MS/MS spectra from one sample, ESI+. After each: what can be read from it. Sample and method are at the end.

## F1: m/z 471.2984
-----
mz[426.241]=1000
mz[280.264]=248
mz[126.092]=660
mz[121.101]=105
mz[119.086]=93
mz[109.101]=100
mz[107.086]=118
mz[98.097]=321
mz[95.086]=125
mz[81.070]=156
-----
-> C23H40FN4O5+ fits the precursor and fragments; [M+H]+ of C23H39FN4O5. Structure not assigned. Observed at 10.5 min.
Annotated peaks: 81.070 C6H9+ | 95.086 C7H11+ | 98.097 C6H12N+ | 107.086 C8H11+ | 109.101 C8H13+ | 119.086 C9H11+ | 121.101 C9H13+ | 126.092 C7H12NO+ | 280.264 C18H34NO+ | 426.241 C21H33FN3O5+ (loss of C2H7N)

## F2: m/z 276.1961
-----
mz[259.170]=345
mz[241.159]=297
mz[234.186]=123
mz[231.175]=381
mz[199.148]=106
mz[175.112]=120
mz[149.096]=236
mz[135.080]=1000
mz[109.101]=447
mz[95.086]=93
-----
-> Composition C17H26NO2+; not identified further. Estimated probability 0.97. Observed at 9.5 min.
Annotated peaks: 95.086 C7H11+ | 109.101 C8H13+ | 135.080 C9H11O+ | 149.096 C10H13O+ | 175.112 C12H15O+ | 199.148 C15H19+ (loss of C2H7NO2) | 231.175 C16H23O+ (loss of CH3NO) | 234.186 C15H24NO+ (loss of C2H2O) | 241.159 C17H21O+ (loss of H2O + NH3) | 259.170 C17H23O2+ (loss of NH3)

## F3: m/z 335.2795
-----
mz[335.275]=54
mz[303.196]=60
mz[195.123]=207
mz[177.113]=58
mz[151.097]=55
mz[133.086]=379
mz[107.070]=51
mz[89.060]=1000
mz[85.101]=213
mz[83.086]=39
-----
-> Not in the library, but it fragments like Tetraethyleneglycol monobutyl ether (CCCCOCCOCCOCCOCCO) offset by +84.0939 = +C6H12. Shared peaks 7, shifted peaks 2. That gives C18H38O5 ([M+H]+). The scaffold is a hypothesis. Observed at 10.2 min.
Annotated peaks: 83.086 C6H11+ | 107.070 C4H11O3+ | 151.097 C6H15O4+ | 195.123 C8H19O5+

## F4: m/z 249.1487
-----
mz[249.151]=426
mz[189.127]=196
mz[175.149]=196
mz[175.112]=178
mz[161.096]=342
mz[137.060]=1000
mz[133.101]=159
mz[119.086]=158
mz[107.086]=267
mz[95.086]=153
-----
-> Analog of 1,7,7-Trimethyl-1,2,3,3a,5a,6,7,8-Octahydrocyclopenta[c]pentalene-4-Carboxylic Acid (CC1CCC2C(C(=O)O)=CC3CC(C)(C)CC132); mass difference +13.9793, +O -H2. 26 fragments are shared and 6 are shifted. Ion C15H21O3+, neutral C15H20O3. The scaffold is a hypothesis. Observed at 10.2 min.
Annotated peaks: 95.086 C7H11+ | 107.086 C8H11+ | 119.086 C9H11+ | 133.101 C10H13+ | 137.060 C8H9O2+ | 161.096 C11H13O+ (loss of C4H8O2) | 175.112 C12H15O+ (loss of C3H6O2) | 175.149 C13H19+ (loss of C2H2O3) | 189.127 C13H17O+ (loss of C2H4O2) | 249.151 C15H21O3+ precursor

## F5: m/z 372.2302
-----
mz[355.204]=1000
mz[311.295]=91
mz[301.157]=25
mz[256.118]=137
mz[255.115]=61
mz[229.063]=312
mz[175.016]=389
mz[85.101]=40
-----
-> Composition C19H35NO4P+; not identified further. This ion alone may not settle the call. Estimated probability 0.90. Observed at 10.7 min.
Annotated peaks: 85.101 C6H13+ | 175.016 C6H8O4P+ | 229.063 C10H14O4P+ | 255.115 C13H20O3P+ | 355.204 C19H32O4P+ (loss of NH3)

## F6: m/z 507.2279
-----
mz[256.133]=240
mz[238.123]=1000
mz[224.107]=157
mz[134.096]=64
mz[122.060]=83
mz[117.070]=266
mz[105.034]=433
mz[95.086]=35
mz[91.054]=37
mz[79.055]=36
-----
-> Composition C32H31N2O4+; not identified further. Estimated probability 1.00. Observed at 10.1 min.
Annotated peaks: 105.034 C7H5O+ | 117.070 C9H9+ | 122.060 C7H8NO+ | 134.096 C9H12N+ | 224.107 C15H14NO+ | 238.123 C16H16NO+ | 256.133 C16H18NO2+

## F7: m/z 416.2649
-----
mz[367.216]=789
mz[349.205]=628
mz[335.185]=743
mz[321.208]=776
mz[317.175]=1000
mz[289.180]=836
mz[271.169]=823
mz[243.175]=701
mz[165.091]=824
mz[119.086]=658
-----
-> Likely formula C21H34O7 ([M+NH4]+, ion C21H38NO7+). Estimated probability 0.94. Observed at 9.7 min.
Annotated peaks: 119.086 C9H11+ | 165.091 C10H13O2+ | 271.169 C18H23O2+ | 289.180 C18H25O3+ | 317.175 C19H25O4+ (loss of C2H13NO3) | 335.185 C19H27O5+ (loss of C2H11NO2)

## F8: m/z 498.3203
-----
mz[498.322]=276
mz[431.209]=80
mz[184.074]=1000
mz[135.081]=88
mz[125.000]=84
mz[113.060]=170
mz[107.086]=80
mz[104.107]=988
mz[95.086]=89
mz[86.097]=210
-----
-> Likely formula C23H48NO8P ([M+H]+, ion C23H49NO8P+). Likely class: Glycerophospholipids. Estimated probability 0.94. Observed at 9.3 min.
Annotated peaks: 86.097 C5H12N+ | 95.086 C7H11+ | 104.107 C5H14NO+ | 107.086 C8H11+ | 113.060 C6H9O2+ | 125.000 C2H6O4P+ | 135.081 C9H11O+ | 184.074 C5H15NO4P+ | 498.322 C23H49NO8P+ precursor

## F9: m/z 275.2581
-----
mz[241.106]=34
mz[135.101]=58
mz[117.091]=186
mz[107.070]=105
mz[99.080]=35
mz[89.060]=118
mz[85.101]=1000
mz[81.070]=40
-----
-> Likely formula C16H34O3 ([M+H]+, ion C16H35O3+). Likely class: Organooxygen compounds. Estimated probability 0.97. Observed at 10.8 min.
Candidates for C16H34O3 [M+H]+, with the chance of each: 2-(2-dodecoxyethoxy)ethanol, CCCCCCCCCCCCOCCOCCO (30%) | not listed (70%)
Annotated peaks: 81.070 C6H9+ | 85.101 C6H13+ | 107.070 C4H11O3+ | 117.091 C6H13O2+ | 135.101 C6H15O3+

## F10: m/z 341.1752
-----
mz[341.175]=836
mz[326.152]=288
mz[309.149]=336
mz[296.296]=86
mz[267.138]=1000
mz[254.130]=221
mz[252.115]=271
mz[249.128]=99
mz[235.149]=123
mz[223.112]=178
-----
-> Composition C21H25O4+; not identified further. Estimated probability 0.99. Observed at 9.8 min.
Annotated peaks: 223.112 C16H15O+ | 235.149 C18H19+ | 249.128 C18H17O+ (loss of C3H8O3) | 252.115 C17H16O2+• | 254.130 C17H18O2+• | 267.138 C18H19O2+ (loss of C3H6O2) | 309.149 C20H21O3+ (loss of CH4O) | 326.152 C20H22O4+• | 341.175 C21H25O4+ precursor

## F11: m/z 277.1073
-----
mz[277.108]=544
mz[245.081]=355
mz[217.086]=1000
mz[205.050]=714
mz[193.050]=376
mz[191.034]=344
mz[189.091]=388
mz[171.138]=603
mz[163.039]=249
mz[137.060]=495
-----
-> Composition C15H17O5+; not identified further. Estimated probability 1.00. Observed at 8.7 min.
Annotated peaks: 137.060 C8H9O2+ | 163.039 C9H7O3+ | 189.091 C12H13O2+ (loss of C3H4O3) | 191.034 C10H7O4+ (loss of C5H10O) | 193.050 C10H9O4+ (loss of C5H8O) | 205.050 C11H9O4+ (loss of C4H8O) | 217.086 C13H13O3+ (loss of C2H4O2) | 245.081 C14H13O4+ (loss of CH4O) | 277.108 C15H17O5+ precursor

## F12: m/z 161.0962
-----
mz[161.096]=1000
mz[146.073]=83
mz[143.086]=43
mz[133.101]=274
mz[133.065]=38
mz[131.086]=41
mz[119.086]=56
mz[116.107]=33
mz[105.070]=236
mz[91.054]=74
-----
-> Composition C11H13O+; not identified further. Estimated probability 1.00. Observed at 10.3 min.
Annotated peaks: 91.054 C7H7+ (loss of C4H6O) | 105.070 C8H9+ (loss of C3H4O) | 119.086 C9H11+ (loss of C2H2O) | 131.086 C10H11+ (loss of CH2O) | 133.065 C9H9O+ (loss of C2H4) | 133.101 C10H13+ (loss of CO) | 143.086 C11H11+ (loss of H2O) | 146.073 C10H10O+• | 161.096 C11H13O+ precursor

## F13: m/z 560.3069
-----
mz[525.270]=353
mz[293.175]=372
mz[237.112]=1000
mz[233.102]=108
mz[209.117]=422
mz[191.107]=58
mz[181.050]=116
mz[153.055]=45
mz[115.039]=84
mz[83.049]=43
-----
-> Likely formula C27H42O11 ([M+NH4]+, ion C27H46NO11+). Estimated probability 0.95. Observed at 9.4 min.
Annotated peaks: 83.049 C5H7O+ | 115.039 C5H7O3+ | 153.055 C8H9O3+ | 181.050 C9H9O4+ | 191.107 C12H15O2+ | 209.117 C12H17O3+ | 233.102 C10H17O6+ | 237.112 C13H17O4+ | 293.175 C17H25O4+ | 525.270 C27H41O10+ (loss of H2O + NH3)

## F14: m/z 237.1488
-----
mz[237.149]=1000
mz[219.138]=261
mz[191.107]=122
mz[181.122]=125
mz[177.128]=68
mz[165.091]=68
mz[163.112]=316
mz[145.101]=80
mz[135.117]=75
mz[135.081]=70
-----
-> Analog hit: Walleminone | C=C1CC(O)C(O)C(C)C(=O)CC2C1CC2(C)C | [M+H-H2O]+ | delta +1.9793 | +O -CH2. 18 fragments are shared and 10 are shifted. Ion formula C14H21O3+. The formula is firmer than the structure. Observed at 9.8 min.
Annotated peaks: 135.081 C9H11O+ | 135.117 C10H15+ | 145.101 C11H13+ (loss of C3H8O3) | 163.112 C11H15O+ (loss of C3H6O2) | 165.091 C10H13O2+ (loss of C4H8O) | 177.128 C12H17O+ (loss of C2H4O2) | 219.138 C14H19O2+ (loss of H2O) | 237.149 C14H21O3+ precursor

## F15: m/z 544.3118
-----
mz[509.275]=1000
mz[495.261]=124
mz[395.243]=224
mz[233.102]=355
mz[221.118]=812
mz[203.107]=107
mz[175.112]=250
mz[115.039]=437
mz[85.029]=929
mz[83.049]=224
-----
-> Likely formula C27H42O10 ([M+NH4]+, ion C27H46NO10+). Estimated probability 0.99. Observed at 9.6 min.
Annotated peaks: 83.049 C5H7O+ | 85.029 C4H5O2+ | 115.039 C5H7O3+ | 175.112 C12H15O+ | 203.107 C13H15O2+ | 221.118 C13H17O3+ | 233.102 C10H17O6+ | 395.243 C22H35O6+ | 495.261 C26H39O9+ (loss of CH7NO) | 509.275 C27H41O9+ (loss of H2O + NH3)

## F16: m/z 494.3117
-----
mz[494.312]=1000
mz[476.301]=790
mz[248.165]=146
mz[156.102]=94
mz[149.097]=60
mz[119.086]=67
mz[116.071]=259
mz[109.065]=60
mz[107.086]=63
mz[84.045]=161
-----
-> Composition C27H44NO7+; not identified further. Estimated probability 1.00. Observed at 8.7 min.
Annotated peaks: 84.045 C4H6NO+ | 107.086 C8H11+ | 109.065 C7H9O+ | 116.071 C5H10NO2+ | 119.086 C9H11+ | 149.097 C10H13O+ | 156.102 C8H14NO2+ | 248.165 C15H22NO2+ | 476.301 C27H42NO6+ (loss of H2O) | 494.312 C27H44NO7+ precursor

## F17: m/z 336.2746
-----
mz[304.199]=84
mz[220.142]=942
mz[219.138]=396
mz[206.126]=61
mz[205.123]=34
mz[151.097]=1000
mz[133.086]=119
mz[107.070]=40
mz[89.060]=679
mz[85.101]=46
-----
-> Likely formula C17H34O5 ([M+NH4]+, ion C17H38NO5+). Estimated probability 0.96. Observed at 10.7 min.
Annotated peaks: 85.101 C6H13+ | 107.070 C4H11O3+ | 151.097 C6H15O4+

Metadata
Source given for the study: Ocean Environmental Samples
Instrument: Q Exactive
Study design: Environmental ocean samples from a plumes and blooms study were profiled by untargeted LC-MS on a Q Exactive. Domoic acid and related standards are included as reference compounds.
Method: Q Exactive LC-MS
Study: 220420 PlumesBlooms EnvMetabOrbi
Keywords: Ocean
Accession: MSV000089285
